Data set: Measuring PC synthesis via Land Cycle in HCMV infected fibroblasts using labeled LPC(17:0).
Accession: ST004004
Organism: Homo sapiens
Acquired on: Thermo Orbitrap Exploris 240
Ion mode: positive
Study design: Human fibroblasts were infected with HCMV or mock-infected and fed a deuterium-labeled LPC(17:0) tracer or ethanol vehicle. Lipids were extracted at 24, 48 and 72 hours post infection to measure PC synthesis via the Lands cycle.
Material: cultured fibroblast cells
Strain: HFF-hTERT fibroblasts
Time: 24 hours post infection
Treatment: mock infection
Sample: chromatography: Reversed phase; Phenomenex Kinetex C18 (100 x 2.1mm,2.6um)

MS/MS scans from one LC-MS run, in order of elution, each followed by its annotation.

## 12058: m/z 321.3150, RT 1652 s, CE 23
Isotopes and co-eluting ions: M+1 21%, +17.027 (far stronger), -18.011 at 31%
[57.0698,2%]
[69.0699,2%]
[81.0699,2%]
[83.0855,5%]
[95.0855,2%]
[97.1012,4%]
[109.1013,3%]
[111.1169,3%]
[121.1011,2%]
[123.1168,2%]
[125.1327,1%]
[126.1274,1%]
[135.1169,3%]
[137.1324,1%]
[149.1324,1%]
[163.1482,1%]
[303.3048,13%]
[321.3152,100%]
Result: The ion is C22H41O+. Likely class: Fatty Acyls.
Peak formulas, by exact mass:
57.0698 C4H9+
69.0699 C5H9+
81.0699 C6H9+
83.0855 C6H11+
95.0855 C7H11+
97.1012 C7H13+
109.1013 C8H13+
111.1169 C8H15+
121.1011 C9H13+
123.1168 C9H15+
125.1327 C9H17+
135.1169 C10H15+
137.1324 C10H17+
149.1324 C11H17+
163.1482 C12H19+
303.3048 C22H39+ loss of H2O
321.3152 precursor

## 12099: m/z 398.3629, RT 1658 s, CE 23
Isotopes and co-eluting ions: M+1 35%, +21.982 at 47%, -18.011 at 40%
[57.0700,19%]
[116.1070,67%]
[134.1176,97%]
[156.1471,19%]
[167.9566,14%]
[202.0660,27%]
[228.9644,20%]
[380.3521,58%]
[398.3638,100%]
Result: Ion C24H48NO3+, likely [M+H]+ of C24H47NO3; structure open. Likely class: Fatty Acyls.
Peak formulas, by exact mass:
57.0700 C4H9+
116.1070 C6H14NO+
134.1176 C6H16NO2+
380.3521 C24H46NO2+ loss of H2O
398.3638 precursor

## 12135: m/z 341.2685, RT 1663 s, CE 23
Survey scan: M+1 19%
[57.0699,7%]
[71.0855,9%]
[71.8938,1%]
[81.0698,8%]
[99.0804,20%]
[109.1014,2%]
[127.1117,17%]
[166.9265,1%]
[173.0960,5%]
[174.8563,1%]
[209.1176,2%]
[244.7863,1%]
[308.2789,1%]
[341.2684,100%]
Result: The ion is C20H37O4+.
Peak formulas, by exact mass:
57.0699 C4H9+
71.0855 C5H11+
81.0698 C6H9+
99.0804 C6H11O+
109.1014 C8H13+
127.1117 C8H15O+
173.0960 C12H13O+
341.2684 precursor

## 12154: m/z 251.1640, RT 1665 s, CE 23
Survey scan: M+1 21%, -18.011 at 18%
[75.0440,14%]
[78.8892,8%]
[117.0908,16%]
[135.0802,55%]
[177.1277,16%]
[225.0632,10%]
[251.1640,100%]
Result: The ion is C15H23O3+.
Peak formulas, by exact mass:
75.0440 C3H7O2+
117.0908 C6H13O2+
135.0802 C9H11O+
177.1277 C12H17O+ loss of C3H6O2
251.1640 precursor

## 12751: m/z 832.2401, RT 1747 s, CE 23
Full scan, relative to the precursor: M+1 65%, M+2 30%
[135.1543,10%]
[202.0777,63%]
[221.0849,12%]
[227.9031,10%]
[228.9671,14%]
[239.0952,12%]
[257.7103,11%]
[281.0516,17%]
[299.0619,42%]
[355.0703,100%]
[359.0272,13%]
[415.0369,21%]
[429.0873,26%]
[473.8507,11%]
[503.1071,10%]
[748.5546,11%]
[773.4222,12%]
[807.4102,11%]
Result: Unassigned.

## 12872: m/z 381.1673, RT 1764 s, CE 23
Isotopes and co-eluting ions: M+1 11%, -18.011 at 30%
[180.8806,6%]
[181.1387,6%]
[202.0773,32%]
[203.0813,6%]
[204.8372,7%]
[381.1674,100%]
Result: Best formula C16H21FN6O4 as [M+H]+; not identified further.
Peak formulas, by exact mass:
181.1387 C12H18F+
202.0773 C11H9FN3+
381.1674 precursor
